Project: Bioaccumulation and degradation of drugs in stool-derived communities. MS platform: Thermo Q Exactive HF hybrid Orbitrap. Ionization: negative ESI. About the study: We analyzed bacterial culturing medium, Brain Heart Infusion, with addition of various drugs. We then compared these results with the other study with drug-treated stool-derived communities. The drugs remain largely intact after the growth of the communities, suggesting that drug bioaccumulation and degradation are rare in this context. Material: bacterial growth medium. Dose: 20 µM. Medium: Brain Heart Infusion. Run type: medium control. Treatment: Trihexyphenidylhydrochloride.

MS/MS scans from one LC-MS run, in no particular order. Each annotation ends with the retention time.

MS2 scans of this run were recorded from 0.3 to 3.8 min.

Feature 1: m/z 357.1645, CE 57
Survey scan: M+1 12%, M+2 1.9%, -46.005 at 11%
strong (>30%): 68.995 [CF3-] 112.985 [C2F3O2-]
medium (5-30%): 84.002 254.955 288.073 352.086 353.369
The ion is C14H24F3N2O5-. Class: Carboxylic acids and derivatives. This ion alone may not settle the call. (p = 0.98). Eluted at 2.04 min.

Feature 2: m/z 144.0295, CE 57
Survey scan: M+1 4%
strong (>30%): 72.008 [C2H2NO2- loss of C3H4O2] 100.003 [C3H2NO3- loss of C2H4O]
medium (5-30%): 144.031
Likely formula C5H7NO4 ([M-H]-, ion C5H6NO4-). (p = 0.97). Eluted at 2.11 min.

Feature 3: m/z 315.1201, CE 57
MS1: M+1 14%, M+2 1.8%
strong (>30%): 128.035 [C5H6NO3-] 168.066 [C8H10NO3-] 315.120 [C13H19N2O7- (precursor)]
medium (5-30%): 87.008 [C3H3O3-] 102.055 [C4H8NO2-] 140.058 142.087 [C7H12NO2-] 146.045 [C5H8NO4-] 186.076 [C8H12NO4-] 271.131 [C12H19N2O5- loss of CO2]
The ion is C13H19N2O7-. Class: Carboxylic acids and derivatives. (p = 1.00). Eluted at 2.07 min.

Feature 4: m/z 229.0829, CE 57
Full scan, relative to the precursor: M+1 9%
strong (>30%): 141.066 [C6H9N2O2- loss of C3H4O3] 185.056 [C7H9N2O4- loss of C2H4O]
medium (5-30%): 71.013 [C3H3O2-] 83.024 [C3H3N2O-] 110.011 113.035 [C4H5N2O2-] 125.035 [C5H5N2O2-] 229.083 [C9H13N2O5- (precursor)]
weak (<5%): 98.060 [C5H8NO-] 99.019 [C3H3N2O2-]
Likely formula C9H14N2O5 ([M-H]-, ion C9H13N2O5-). (p = 0.99). Eluted at 2.48 min.
Structure candidates for C9H14N2O5 [M-H]-, most likely first: CC(O)C1NC(=O)C(CCC(=O)O)NC1=O (in silico): 0.22; not listed: 0.78

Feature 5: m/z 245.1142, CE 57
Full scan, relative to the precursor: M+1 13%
strong (>30%): 98.024 [C4H4NO2-] 129.102 [C6H13N2O-] 215.103 [C9H15N2O4- loss of CH2O] 245.114 [C10H17N2O5- (precursor)]
medium (5-30%): 80.964 116.071 [C5H10NO2-] 143.118 [C7H15N2O-] 155.119 [C8H15N2O- loss of C2H2O4] 158.082 [C7H12NO3- loss of C3H5NO2] 183.112 [C9H15N2O2- loss of CH2O3]
Likely formula C10H18N2O5 ([M-H]-, ion C10H17N2O5-). Class: Carboxylic acids and derivatives. (p = 0.97). Eluted at 2.13 min.
Structure candidates for C10H18N2O5 [M-H]-, most likely first: CC(=O)NC(CO)C(=O)NC(C(=O)O)C(C)C (in silico): 0.17; not listed: 0.83

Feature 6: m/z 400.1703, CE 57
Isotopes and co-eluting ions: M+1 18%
strong (>30%): 68.995 [CF3-] 112.985 [C2F3O2-]
medium (5-30%): 276.136 305.847
Likely formula C13H25N3O4 ([M+CF3COO]-, ion C15H25F3N3O6-). Class: Polypeptides. This ion alone may not settle the call. (p = 0.93). Eluted at 2.42 min.

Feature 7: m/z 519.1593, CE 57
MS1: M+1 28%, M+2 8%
strong (>30%): 77.876 113.838 119.044 [C3H7N2O3-] 194.178 259.076 348.125 376.229 476.190
The ion is C20H31N4O8S2-. Class: Carboxylic acids and derivatives. This ion alone may not settle the call. (p = 0.98). Eluted at 2.11 min.

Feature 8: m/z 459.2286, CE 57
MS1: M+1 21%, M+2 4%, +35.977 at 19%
strong (>30%): 459.228 [C20H35N4O6S- (precursor)]
medium (5-30%): 130.087 [C6H12NO2-] 183.150 [C10H19N2O-] 227.140 [C11H19N2O3-] 415.203 [C18H31N4O5S- loss of C2H4O]
Likely formula C20H36N4O6S ([M-H]-, ion C20H35N4O6S-). Class: Carboxylic acids and derivatives. (p = 0.92). Eluted at 2.28 min.

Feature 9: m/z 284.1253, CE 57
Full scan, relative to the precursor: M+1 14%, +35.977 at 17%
strong (>30%): 74.024 [C2H4NO2-] 284.125 [C12H18N3O5- (precursor)]
medium (5-30%): 80.964 82.029 [C4H4NO-] 127.051 [C5H7N2O2-] 129.103 [C6H13N2O-] 141.066 [C6H9N2O2-] 166.087 [C9H12NO2-] 209.092 [C10H13N2O3- loss of C2H5NO2] 240.134 [C11H18N3O3- loss of CO2]
Likely formula C12H19N3O5 ([M-H]-, ion C12H18N3O5-). (p = 0.92). Eluted at 2.39 min.
Structure candidates for C12H19N3O5 [M-H]-, most likely first: CC(C)C(NC(=O)C1CCC(=O)N1)C(=O)NCC(=O)O (in silico): 0.20; not listed: 0.80

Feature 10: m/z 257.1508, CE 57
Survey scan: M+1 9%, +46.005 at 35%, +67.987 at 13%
strong (>30%): 257.150 [C12H21N2O4- (precursor)]
medium (5-30%): 61.987 88.039 [C3H6NO2-] 116.071 [C5H10NO2-] 130.086 [C6H12NO2-] 140.070 [C7H10NO2-] 168.065 [C8H10NO3- loss of C4H11NO] 169.133 [C9H17N2O- loss of C3H4O3] 185.165 [C10H21N2O- loss of C2O3]
weak (<5%): 128.994 [C3HN2O4-]
The ion is C12H21N2O4-. Class: Carboxylic acids and derivatives. (p = 0.99). Eluted at 0.62 min.

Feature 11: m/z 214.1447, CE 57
strong (>30%): 130.087 [C6H12NO2- loss of C5H8O] 170.118 [C9H16NO2- loss of C2H4O] 214.145 [C11H20NO3- (precursor)]
medium (5-30%): 99.925 116.071 [C5H10NO2- loss of C6H10O] 170.155 [C10H20NO- loss of CO2] 177.902
weak (<5%): 69.098 104.940 151.869
Likely formula C11H21NO3 ([M-H]-, ion C11H20NO3-). Class: Carboxylic acids and derivatives. (p = 0.98). Eluted at 0.50 min.

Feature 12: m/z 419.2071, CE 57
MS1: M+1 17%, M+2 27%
strong (>30%): 383.230 [C18H31N4O5- loss of HCl]
medium (5-30%): 64.054 92.914 121.851 213.124 [C10H17N2O3-] 249.743 315.847
Likely formula C18H32N4O5 ([M+Cl]-, ion C18H32ClN4O5-). Class: Polypeptides. This ion alone may not settle the call. (p = 0.92). Eluted at 2.28 min.

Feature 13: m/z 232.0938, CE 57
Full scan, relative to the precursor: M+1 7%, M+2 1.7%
strong (>30%): 73.040 [C2H5N2O-] 140.082 [C6H10N3O- loss of C2H4O4] 232.094 [C8H14N3O5- (precursor)]
medium (5-30%): 127.051 [C5H7N2O2-] 128.035 [C5H6NO3-] 145.061 [C5H9N2O3- loss of C3H5NO2] 158.093 [C6H12N3O2- loss of C2H2O3] 184.072 [C7H10N3O3- loss of CH4O2] 202.083 [C7H12N3O4- loss of CH2O] 214.084 [C8H12N3O4- loss of H2O]
The ion is C8H14N3O5-. Class: Carboxylic acids and derivatives. (p = 1.00). Eluted at 2.95 min.

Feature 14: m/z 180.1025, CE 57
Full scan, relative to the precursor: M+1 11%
strong (>30%): 138.055 [C7H8NO2- loss of C3H6] 180.102 [C10H14NO2- (precursor)]
medium (5-30%): 57.975 94.029 [C5H4NO- loss of C5H10O] 96.045 [C5H6NO- loss of C5H8O] 109.016 123.032 136.039 [C7H6NO2- loss of C3H8] 136.077 [C8H10NO- loss of C2H4O] 137.047
Likely formula C10H15NO2 ([M-H]-, ion C10H14NO2-). (p = 0.92). Eluted at 0.42 min.

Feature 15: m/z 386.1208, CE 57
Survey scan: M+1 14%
strong (>30%): 128.035 [C5H6NO3-] 239.066 [C10H11N2O5-] 386.121 [C15H20N3O9- (precursor)]
medium (5-30%): 73.928 124.870 124.881 146.046 [C5H8NO4-] 368.114
The ion is C15H20N3O9-. (p = 0.99). Eluted at 2.69 min.

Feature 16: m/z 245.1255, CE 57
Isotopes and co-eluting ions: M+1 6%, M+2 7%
strong (>30%): 88.039 [C3H6NO2-] 113.035 [C4H5N2O2-] 131.082 [C5H11N2O2-] 227.114 [C9H15N4O3- loss of H2O] 245.123 [C9H17N4O4- (precursor)]
medium (5-30%): 113.868 115.047 173.103 [C6H13N4O2- loss of C3H4O2] 200.779 227.771
The ion is C9H17N4O4-. Class: Carboxylic acids and derivatives. (p = 1.00). Eluted at 3.00 min.

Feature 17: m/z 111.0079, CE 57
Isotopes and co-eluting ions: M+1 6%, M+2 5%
strong (>30%): 111.008 [C5H3O3- (precursor)]
medium (5-30%): 67.018 [C4H3O- loss of CO2]
weak (<5%): 59.996 85.029
Likely formula C5H4O3 ([M-H]-, ion C5H3O3-). (p = 0.90). Eluted at 2.59 min.
Structure candidates for C5H4O3 [M-H]-, most likely first: 3-Furoic acid, O=C(O)c1ccoc1: 0.18; 5-oxo-2H-furan-3-carbaldehyde, O=CC1=CC(=O)OC1: 0.06; 4-hydroxy-5-methylidenefuran-2-one, C=C1OC(=O)C=C1O: 0.06; not listed: 0.70

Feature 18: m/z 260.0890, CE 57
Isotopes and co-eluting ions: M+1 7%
strong (>30%): 96.008 [C4H2NO2-] 101.071 [C4H9N2O-] 113.035 [C4H5N2O2-] 114.019 [C4H4NO3-] 127.051 [C5H7N2O2-] 131.046 [C4H7N2O3-] 145.061 [C5H9N2O3-] 242.078 [C9H12N3O5- loss of H2O] 260.089 [C9H14N3O6- (precursor)]
medium (5-30%): 128.035 [C5H6NO3-]
The ion is C9H14N3O6-. Class: Carboxylic acids and derivatives. (p = 1.00). Eluted at 2.98 min.

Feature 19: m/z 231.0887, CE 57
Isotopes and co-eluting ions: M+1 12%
strong (>30%): 231.089 [C11H11N4O2- (precursor)]
medium (5-30%): 105.033 203.057 [C9H7N4O2- loss of C2H4]
weak (<5%): 67.029 [C3H3N2-] 84.949 91.029 [C5H3N2-] 134.035 [C6H4N3O- loss of C5H7NO] 151.050 [C7H7N2O2- loss of C4H4N2] 184.875 188.002
Best ion formula, uncertain: C11H11N4O2-. (p = 0.83). Eluted at 0.47 min.
Structure candidates for C11H12N4O2 [M-H]-, most likely first: O=C1NC(=Cc2c[nH]cn2)C(=O)N2CCCC12 (in silico): 0.20; not listed: 0.80

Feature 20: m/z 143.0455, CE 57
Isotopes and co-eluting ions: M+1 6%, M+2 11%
strong (>30%): 83.024 [C3H3N2O- loss of C2H4O2] 113.035 [C4H5N2O2- loss of CH2O]
medium (5-30%): 104.938 110.866
The ion is C5H7N2O3-. (p = 0.94). Eluted at 1.82 min.

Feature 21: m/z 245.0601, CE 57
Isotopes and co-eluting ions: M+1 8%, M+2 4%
strong (>30%): 80.964 [HO3S-] 201.070 [C8H13N2O2S- loss of CO2] 245.060 [C9H13N2O4S- (precursor)]
medium (5-30%): 79.956 127.051 [C5H7N2O2-] 129.103 [C6H13N2O-] 153.066 [C7H9N2O2- loss of C2H4O2S] 201.088 [C8H13N2O4- loss of CS]
weak (<5%): 53.936 58.036
Best formula C9H14N2O4S as [M-H]-; not identified further. Eluted at 1.77 min.

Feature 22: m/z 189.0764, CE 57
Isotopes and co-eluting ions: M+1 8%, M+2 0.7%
strong (>30%): 99.081 [C6H11O- loss of C2H2O4] 109.029 115.039 [C5H7O3- loss of C3H6O2] 189.076 [C8H13O5- (precursor)]
medium (5-30%): 73.029 [C3H5O2-] 79.956 87.008 107.049 108.021 127.076 [C7H11O2- loss of CH2O3]
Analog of 2-Isopropylmalic acid (CC(C)C(O)(CC(=O)O)C(=O)O); mass difference +14.0157, +CH2. So [M-H]- of C8H14O5. The formula is firmer than the structure. Eluted at 0.42 min.

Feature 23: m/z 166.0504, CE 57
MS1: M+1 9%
strong (>30%): 166.050 [C8H8NO3- (precursor)]
medium (5-30%): 80.049 [C5H6N- loss of C3H2O3] 122.060 [C7H8NO- loss of CO2] 124.039 [C6H6NO2- loss of C2H2O] 150.019 [C7H4NO3- loss of CH4]
weak (<5%): 78.034 [C5H4N- loss of C3H4O3] 82.029 [C4H4NO- loss of C4H4O2] 92.049 [C6H6N- loss of C2H2O3] 123.032 151.026
Likely formula C8H9NO3 ([M-H]-, ion C8H8NO3-). (p = 0.99). Eluted at 0.42 min.

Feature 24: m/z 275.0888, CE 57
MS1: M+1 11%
strong (>30%): 102.055 [C4H8NO2-] 128.034 [C5H6NO3-] 146.045 [C5H8NO4-] 275.088 [C10H15N2O7- (precursor)]
medium (5-30%): 84.044 [C4H6NO-] 113.071 [C5H9N2O-] 127.050 [C5H7N2O2-] 137.040 152.991 257.077 [C10H13N2O6- loss of H2O]
The ion is C10H15N2O7-. Class: Carboxylic acids and derivatives. (p = 1.00). Eluted at 2.92 min.

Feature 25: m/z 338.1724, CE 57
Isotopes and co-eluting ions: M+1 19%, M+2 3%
strong (>30%): 130.087 [C6H12NO2-] 338.172 [C16H24N3O5- (precursor)]
medium (5-30%): 58.029 [C2H4NO-] 61.987 69.888 82.029 [C4H4NO-] 110.060 [C6H8NO-] 163.087 [C9H11N2O-] 183.150 [C10H19N2O-] 197.129 [C10H17N2O2-]
The ion is C16H24N3O5-. (p = 0.94). Eluted at 1.91 min.

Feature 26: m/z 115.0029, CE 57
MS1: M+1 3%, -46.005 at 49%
strong (>30%): 71.013 [C3H3O2- loss of CO2]
medium (5-30%): 50.959 96.101 97.931 103.973 104.942
The ion is C4H3O4-. (p = 0.98). Eluted at 0.56 min.

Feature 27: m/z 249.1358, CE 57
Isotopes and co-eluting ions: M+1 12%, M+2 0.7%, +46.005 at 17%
strong (>30%): 169.098 [C8H13N2O2- loss of C4H4N2] 249.136 [C12H17N4O2- (precursor)]
medium (5-30%): 67.029 [C3H3N2-] 93.045 [C5H5N2-] 111.019 [C4H3N2O2-] 181.097 [C9H13N2O2- loss of C3H4N2] 206.129 [C11H16N3O- loss of HNCO]
weak (<5%): 112.027 140.071 155.082
The ion is C12H17N4O2-. Class: Carboxylic acids and derivatives. (p = 1.00). Eluted at 2.00 min.

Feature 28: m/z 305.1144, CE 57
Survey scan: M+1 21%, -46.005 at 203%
strong (>30%): 125.036 [C5H5N2O2-] 142.869 153.067 [C7H9N2O2-] 259.109 [C14H15N2O3- loss of CH2O2]
The ion is C15H17N2O5-. (p = 0.96). Eluted at 0.61 min.

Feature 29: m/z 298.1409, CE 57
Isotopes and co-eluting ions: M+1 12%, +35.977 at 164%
strong (>30%): 298.141 [C13H20N3O5- (precursor)]
medium (5-30%): 74.024 [C2H4NO2-] 82.029 [C4H4NO-] 116.071 [C5H10NO2-] 130.087 [C6H12NO2-] 141.066 [C6H9N2O2-] 143.118 [C7H15N2O-] 167.046 [C7H7N2O3-] 223.109 [C11H15N2O3- loss of C2H5NO2] 254.151 [C12H20N3O3- loss of CO2]
The ion is C13H20N3O5-. Possibly formed in the source. (p = 0.93). Eluted at 2.21 min.
